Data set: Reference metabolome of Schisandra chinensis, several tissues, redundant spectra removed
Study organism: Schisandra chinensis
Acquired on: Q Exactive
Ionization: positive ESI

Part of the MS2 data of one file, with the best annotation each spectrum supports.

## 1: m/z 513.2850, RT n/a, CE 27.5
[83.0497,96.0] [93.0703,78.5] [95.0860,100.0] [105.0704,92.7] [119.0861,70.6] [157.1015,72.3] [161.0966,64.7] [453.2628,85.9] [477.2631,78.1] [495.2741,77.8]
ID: The ion is C30H41O7+.
Peaks: 83.0497 C5H7O+; 93.0703 C7H9+; 95.0860 C7H11+; 105.0704 C8H9+; 119.0861 C9H11+; 157.1015 C12H13+; 161.0966 C11H13O+; 477.2631 C30H37O5+ (loss of 2 H2O); 495.2741 C30H39O6+ (loss of H2O)

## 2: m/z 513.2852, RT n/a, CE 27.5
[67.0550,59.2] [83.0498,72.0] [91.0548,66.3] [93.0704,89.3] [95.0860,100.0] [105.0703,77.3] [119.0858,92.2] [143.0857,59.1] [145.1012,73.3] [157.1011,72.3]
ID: The ion is C30H41O7+.
Peaks: 67.0550 C5H7+; 83.0498 C5H7O+; 91.0548 C7H7+; 93.0704 C7H9+; 95.0860 C7H11+; 105.0703 C8H9+; 119.0858 C9H11+; 143.0857 C11H11+; 145.1012 C11H13+; 157.1011 C12H13+

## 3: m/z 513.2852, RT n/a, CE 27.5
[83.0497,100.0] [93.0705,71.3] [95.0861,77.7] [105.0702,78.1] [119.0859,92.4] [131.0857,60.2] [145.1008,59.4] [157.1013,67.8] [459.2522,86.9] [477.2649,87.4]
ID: The ion is C30H41O7+.
Peaks: 83.0497 C5H7O+; 93.0705 C7H9+; 95.0861 C7H11+; 105.0702 C8H9+; 119.0859 C9H11+; 131.0857 C10H11+; 145.1008 C11H13+; 157.1013 C12H13+; 477.2649 C30H37O5+ (loss of 2 H2O)

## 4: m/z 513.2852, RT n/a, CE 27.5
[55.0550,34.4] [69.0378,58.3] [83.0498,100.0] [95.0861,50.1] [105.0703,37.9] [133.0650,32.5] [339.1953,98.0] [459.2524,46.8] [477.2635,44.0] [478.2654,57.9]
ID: The ion is C30H41O7+.
Peaks: 55.0550 C4H7+; 83.0498 C5H7O+; 95.0861 C7H11+; 105.0703 C8H9+; 133.0650 C9H9O+; 339.1953 C22H27O3+ (loss of C8H14O4); 459.2524 C30H35O4+ (loss of 3 H2O); 477.2635 C30H37O5+ (loss of 2 H2O)

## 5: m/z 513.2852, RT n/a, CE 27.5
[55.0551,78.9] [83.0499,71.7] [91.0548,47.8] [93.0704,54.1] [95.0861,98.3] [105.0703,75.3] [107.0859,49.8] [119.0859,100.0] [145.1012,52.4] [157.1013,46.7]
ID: The ion is C30H41O7+.
Peaks: 55.0551 C4H7+; 83.0499 C5H7O+; 91.0548 C7H7+; 93.0704 C7H9+; 95.0861 C7H11+; 105.0703 C8H9+; 107.0859 C8H11+; 119.0859 C9H11+; 145.1012 C11H13+; 157.1013 C12H13+

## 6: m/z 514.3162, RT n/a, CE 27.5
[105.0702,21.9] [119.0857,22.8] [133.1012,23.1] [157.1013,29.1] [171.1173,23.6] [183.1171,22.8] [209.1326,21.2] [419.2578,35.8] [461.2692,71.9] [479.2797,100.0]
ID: The ion is C30H44NO6+.
Peaks: 105.0702 C8H9+; 119.0857 C9H11+; 133.1012 C10H13+; 157.1013 C12H13+; 171.1173 C13H15+; 183.1171 C14H15+; 209.1326 C16H17+; 419.2578 C28H35O3+ (loss of C2H9NO3); 461.2692 C30H37O4+ (loss of 2 H2O + NH3); 479.2797 C30H39O5+ (loss of H2O + NH3)

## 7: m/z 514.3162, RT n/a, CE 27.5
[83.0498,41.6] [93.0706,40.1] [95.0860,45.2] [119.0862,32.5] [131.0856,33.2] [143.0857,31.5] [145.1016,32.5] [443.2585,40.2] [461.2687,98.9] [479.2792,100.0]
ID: Likely formula C30H40O6 ([M+NH4]+, ion C30H44NO6+).
Peaks: 83.0498 C5H7O+; 93.0706 C7H9+; 95.0860 C7H11+; 119.0862 C9H11+; 131.0856 C10H11+; 143.0857 C11H11+; 145.1016 C11H13+; 443.2585 C30H35O3+ (loss of H9NO3); 461.2687 C30H37O4+ (loss of 2 H2O + NH3); 479.2792 C30H39O5+ (loss of H2O + NH3)

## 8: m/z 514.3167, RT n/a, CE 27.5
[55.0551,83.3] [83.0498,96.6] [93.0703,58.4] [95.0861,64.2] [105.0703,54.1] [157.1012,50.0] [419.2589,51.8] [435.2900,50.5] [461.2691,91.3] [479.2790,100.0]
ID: Likely formula C30H40O6 ([M+NH4]+, ion C30H44NO6+).
Peaks: 55.0551 C4H7+; 83.0498 C5H7O+; 93.0703 C7H9+; 95.0861 C7H11+; 105.0703 C8H9+; 157.1012 C12H13+; 419.2589 C28H35O3+ (loss of C2H9NO3); 435.2900 C29H39O3+ (loss of CH5NO3); 461.2691 C30H37O4+ (loss of 2 H2O + NH3); 479.2790 C30H39O5+ (loss of H2O + NH3)

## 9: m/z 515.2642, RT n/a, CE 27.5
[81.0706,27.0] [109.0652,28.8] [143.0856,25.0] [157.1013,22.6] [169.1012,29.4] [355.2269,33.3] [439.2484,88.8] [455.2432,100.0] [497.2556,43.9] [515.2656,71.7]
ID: The ion is C29H39O8+.
Peaks: 81.0706 C6H9+; 109.0652 C7H9O+; 143.0856 C11H11+; 157.1013 C12H13+; 169.1012 C13H13+; 355.2269 C23H31O3+ (loss of C6H8O5); 439.2484 C27H35O5+ (loss of C2H4O3); 455.2432 C27H35O6+ (loss of C2H4O2); 497.2556 C29H37O7+ (loss of H2O); 515.2656 C29H39O8+ precursor

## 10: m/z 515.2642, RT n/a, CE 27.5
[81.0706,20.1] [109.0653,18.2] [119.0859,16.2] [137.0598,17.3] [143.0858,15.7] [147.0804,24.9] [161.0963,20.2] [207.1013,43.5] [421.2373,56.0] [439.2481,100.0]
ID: The ion is C29H39O8+.
Peaks: 81.0706 C6H9+; 109.0653 C7H9O+; 119.0859 C9H11+; 137.0598 C8H9O2+; 143.0858 C11H11+; 147.0804 C10H11O+; 161.0963 C11H13O+; 207.1013 C12H15O3+; 421.2373 C27H33O4+ (loss of C2H6O4); 439.2481 C27H35O5+ (loss of C2H4O3)

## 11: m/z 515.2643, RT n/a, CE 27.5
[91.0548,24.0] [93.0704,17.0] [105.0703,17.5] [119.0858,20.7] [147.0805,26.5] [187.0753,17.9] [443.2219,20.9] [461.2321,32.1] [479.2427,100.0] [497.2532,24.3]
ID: The ion is C29H39O8+.
Peaks: 91.0548 C7H7+; 93.0704 C7H9+; 105.0703 C8H9+; 119.0858 C9H11+; 147.0805 C10H11O+; 187.0753 C12H11O2+; 443.2219 C29H31O4+ (loss of H8O4); 461.2321 C29H33O5+ (loss of 3 H2O); 479.2427 C29H35O6+ (loss of 2 H2O); 497.2532 C29H37O7+ (loss of H2O)

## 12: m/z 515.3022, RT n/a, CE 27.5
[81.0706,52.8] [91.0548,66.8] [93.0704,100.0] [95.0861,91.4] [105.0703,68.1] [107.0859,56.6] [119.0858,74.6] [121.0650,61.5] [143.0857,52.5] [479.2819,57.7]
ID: Best formula C30H42O7 as [M+H]+; not identified further.
Peaks: 81.0706 C6H9+; 91.0548 C7H7+; 93.0704 C7H9+; 95.0861 C7H11+; 105.0703 C8H9+; 107.0859 C8H11+; 119.0858 C9H11+; 121.0650 C8H9O+; 143.0857 C11H11+

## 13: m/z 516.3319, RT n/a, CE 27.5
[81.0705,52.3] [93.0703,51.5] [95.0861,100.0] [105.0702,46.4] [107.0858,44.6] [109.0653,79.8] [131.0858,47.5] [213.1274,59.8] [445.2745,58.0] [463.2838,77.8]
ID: The ion is C30H46NO6+.
Peaks: 81.0705 C6H9+; 93.0703 C7H9+; 95.0861 C7H11+; 105.0702 C8H9+; 107.0858 C8H11+; 109.0653 C7H9O+; 131.0858 C10H11+; 213.1274 C15H17O+; 445.2745 C30H37O3+ (loss of H9NO3); 463.2838 C30H39O4+ (loss of 2 H2O + NH3)

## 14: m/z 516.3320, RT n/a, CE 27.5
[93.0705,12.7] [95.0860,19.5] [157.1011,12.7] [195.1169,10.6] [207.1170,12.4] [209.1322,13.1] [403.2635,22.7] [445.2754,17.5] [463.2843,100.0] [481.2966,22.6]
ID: The ion is C30H46NO6+.
Peaks: 93.0705 C7H9+; 95.0860 C7H11+; 157.1011 C12H13+; 195.1169 C15H15+; 207.1170 C16H15+; 209.1322 C16H17+; 403.2635 C28H35O2+ (loss of C2H11NO4); 445.2754 C30H37O3+ (loss of H9NO3); 463.2843 C30H39O4+ (loss of 2 H2O + NH3); 481.2966 C30H41O5+ (loss of H2O + NH3)

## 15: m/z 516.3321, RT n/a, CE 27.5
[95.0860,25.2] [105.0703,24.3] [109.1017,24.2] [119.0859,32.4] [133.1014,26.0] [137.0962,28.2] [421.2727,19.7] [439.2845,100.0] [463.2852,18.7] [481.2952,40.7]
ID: Likely formula C30H42O6 ([M+NH4]+, ion C30H46NO6+).
Peaks: 95.0860 C7H11+; 105.0703 C8H9+; 109.1017 C8H13+; 119.0859 C9H11+; 133.1014 C10H13+; 137.0962 C9H13O+; 439.2845 C28H39O4+ (loss of C2H7NO2); 463.2852 C30H39O4+ (loss of 2 H2O + NH3); 481.2952 C30H41O5+ (loss of H2O + NH3)

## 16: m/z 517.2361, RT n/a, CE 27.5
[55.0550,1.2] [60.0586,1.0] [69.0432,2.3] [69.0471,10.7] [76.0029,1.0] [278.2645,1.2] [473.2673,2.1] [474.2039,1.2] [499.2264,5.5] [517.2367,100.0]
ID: Unassigned.

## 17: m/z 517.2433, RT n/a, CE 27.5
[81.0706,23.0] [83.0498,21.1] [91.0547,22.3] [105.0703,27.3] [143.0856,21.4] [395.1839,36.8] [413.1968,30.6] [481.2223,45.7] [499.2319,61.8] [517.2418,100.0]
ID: The ion is C28H37O9+.
Peaks: 81.0706 C6H9+; 83.0498 C5H7O+; 91.0547 C7H7+; 105.0703 C8H9+; 143.0856 C11H11+; 413.1968 C24H29O6+ (loss of C4H8O3); 481.2223 C28H33O7+ (loss of 2 H2O); 499.2319 C28H35O8+ (loss of H2O); 517.2418 C28H37O9+ precursor

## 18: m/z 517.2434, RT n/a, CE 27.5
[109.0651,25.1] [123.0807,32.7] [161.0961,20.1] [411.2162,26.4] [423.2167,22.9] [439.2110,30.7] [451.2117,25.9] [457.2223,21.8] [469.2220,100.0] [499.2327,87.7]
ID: The ion is C28H37O9+.
Peaks: 109.0651 C7H9O+; 123.0807 C8H11O+; 161.0961 C11H13O+; 411.2162 C25H31O5+ (loss of C3H6O4); 423.2167 C26H31O5+ (loss of C2H6O4); 439.2110 C26H31O6+ (loss of C2H6O3); 451.2117 C27H31O6+ (loss of CH6O3); 457.2223 C26H33O7+ (loss of C2H4O2); 469.2220 C27H33O7+ (loss of CH4O2); 499.2327 C28H35O8+ (loss of H2O)

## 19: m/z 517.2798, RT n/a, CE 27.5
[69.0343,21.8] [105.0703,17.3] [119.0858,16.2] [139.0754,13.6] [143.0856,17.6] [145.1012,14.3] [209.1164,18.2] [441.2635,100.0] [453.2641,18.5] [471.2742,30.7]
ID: The ion is C29H41O8+.
Peaks: 69.0343 C4H5O+; 105.0703 C8H9+; 119.0858 C9H11+; 139.0754 C8H11O2+; 143.0856 C11H11+; 145.1012 C11H13+; 441.2635 C27H37O5+ (loss of C2H4O3); 453.2641 C28H37O5+ (loss of CH2O2 + H2O); 471.2742 C28H39O6+ (loss of CH2O2)

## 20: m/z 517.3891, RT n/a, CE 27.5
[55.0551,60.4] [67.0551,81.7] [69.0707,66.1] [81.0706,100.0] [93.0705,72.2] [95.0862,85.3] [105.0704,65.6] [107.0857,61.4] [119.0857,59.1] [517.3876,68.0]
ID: The ion is C32H53O5+.
Peaks: 55.0551 C4H7+; 67.0551 C5H7+; 69.0707 C5H9+; 81.0706 C6H9+; 93.0705 C7H9+; 95.0862 C7H11+; 105.0704 C8H9+; 107.0857 C8H11+; 119.0857 C9H11+; 517.3876 C32H53O5+ precursor

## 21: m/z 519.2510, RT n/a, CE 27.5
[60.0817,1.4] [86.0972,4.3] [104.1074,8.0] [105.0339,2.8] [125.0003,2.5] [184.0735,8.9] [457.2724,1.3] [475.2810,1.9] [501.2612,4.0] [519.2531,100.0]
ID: No confident match or formula.

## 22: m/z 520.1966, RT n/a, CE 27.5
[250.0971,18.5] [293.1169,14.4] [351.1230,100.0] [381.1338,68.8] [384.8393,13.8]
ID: No annotation.

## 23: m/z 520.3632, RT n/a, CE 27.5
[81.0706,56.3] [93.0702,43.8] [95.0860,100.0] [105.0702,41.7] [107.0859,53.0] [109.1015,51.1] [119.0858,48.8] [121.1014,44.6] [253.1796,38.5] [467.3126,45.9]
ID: Likely formula C30H46O6 ([M+NH4]+, ion C30H50NO6+).
Peaks: 81.0706 C6H9+; 93.0702 C7H9+; 95.0860 C7H11+; 105.0702 C8H9+; 107.0859 C8H11+; 109.1015 C8H13+; 119.0858 C9H11+; 121.1014 C9H13+; 253.1796 C15H25O3+

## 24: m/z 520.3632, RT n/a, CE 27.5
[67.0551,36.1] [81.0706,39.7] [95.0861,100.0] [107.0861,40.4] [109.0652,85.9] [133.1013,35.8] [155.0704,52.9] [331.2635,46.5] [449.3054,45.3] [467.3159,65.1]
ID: Likely formula C30H46O6 ([M+NH4]+, ion C30H50NO6+).
Peaks: 67.0551 C5H7+; 81.0706 C6H9+; 95.0861 C7H11+; 107.0861 C8H11+; 109.0652 C7H9O+; 133.1013 C10H13+; 155.0704 C8H11O3+; 331.2635 C22H35O2+ (loss of C8H15NO4); 449.3054 C30H41O3+ (loss of H9NO3); 467.3159 C30H43O4+ (loss of 2 H2O + NH3)

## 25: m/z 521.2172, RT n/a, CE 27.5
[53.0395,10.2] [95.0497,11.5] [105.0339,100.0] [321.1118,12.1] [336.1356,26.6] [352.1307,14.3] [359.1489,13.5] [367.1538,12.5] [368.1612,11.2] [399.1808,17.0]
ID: Unassigned.

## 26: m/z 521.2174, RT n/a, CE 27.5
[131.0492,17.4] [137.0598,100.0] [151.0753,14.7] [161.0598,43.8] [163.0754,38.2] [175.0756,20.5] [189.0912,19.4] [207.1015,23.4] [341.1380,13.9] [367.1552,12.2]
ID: The ion is C30H33O8+.
Peaks: 131.0492 C9H7O+; 137.0598 C8H9O2+; 151.0753 C9H11O2+; 161.0598 C10H9O2+; 163.0754 C10H11O2+; 175.0756 C11H11O2+; 189.0912 C12H13O2+; 207.1015 C12H15O3+; 341.1380 C20H21O5+ (loss of C10H12O3); 367.1552 C22H23O5+ (loss of C8H10O3)

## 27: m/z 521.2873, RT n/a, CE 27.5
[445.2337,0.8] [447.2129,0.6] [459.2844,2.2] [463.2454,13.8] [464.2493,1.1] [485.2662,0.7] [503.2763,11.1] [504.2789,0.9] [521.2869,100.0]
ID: Likely formula C30H42O6 ([M+Na]+, ion C30H42NaO6+).
Peaks: 463.2454 C27H36NaO5+ (loss of C3H6O); 503.2763 C30H40NaO5+ (loss of H2O); 521.2869 C30H42NaO6+ precursor

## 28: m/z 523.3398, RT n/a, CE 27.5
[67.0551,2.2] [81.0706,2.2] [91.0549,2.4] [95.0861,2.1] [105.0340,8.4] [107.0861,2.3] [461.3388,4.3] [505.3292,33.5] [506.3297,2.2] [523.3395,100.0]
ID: Likely formula C31H48O5 ([M+Na]+, ion C31H48NaO5+).
Peaks: 67.0551 C5H7+; 81.0706 C6H9+; 91.0549 C7H7+; 95.0861 C7H11+; 105.0340 C7H5O+; 107.0861 C8H11+; 461.3388 C30H46NaO2+ (loss of CH2O3); 505.3292 C31H46NaO4+ (loss of H2O); 523.3395 C31H48NaO5+ precursor

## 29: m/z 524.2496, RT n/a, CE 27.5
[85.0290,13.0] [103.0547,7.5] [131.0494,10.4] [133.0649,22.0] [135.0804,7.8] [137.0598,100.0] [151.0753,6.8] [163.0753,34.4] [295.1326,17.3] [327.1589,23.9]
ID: Likely formula C26H34O10 ([M+NH4]+, ion C26H38NO10+).
Peaks: 85.0290 C4H5O2+; 103.0547 C8H7+; 131.0494 C9H7O+; 133.0649 C9H9O+; 135.0804 C9H11O+; 137.0598 C8H9O2+; 151.0753 C9H11O2+; 163.0753 C10H11O2+; 327.1589 C20H23O4+ (loss of C6H15NO6)

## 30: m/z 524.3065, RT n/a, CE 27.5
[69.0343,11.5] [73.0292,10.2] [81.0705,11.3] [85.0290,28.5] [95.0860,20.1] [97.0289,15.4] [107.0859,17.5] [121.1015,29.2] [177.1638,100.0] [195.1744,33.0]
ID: Likely formula C24H42O11 ([M+NH4]+, ion C24H46NO11+). Class: Prenol lipids.
Peaks: 69.0343 C4H5O+; 73.0292 C3H5O2+; 81.0705 C6H9+; 85.0290 C4H5O2+; 95.0860 C7H11+; 97.0289 C5H5O2+; 107.0859 C8H11+; 121.1015 C9H13+; 177.1638 C13H21+; 195.1744 C13H23O+
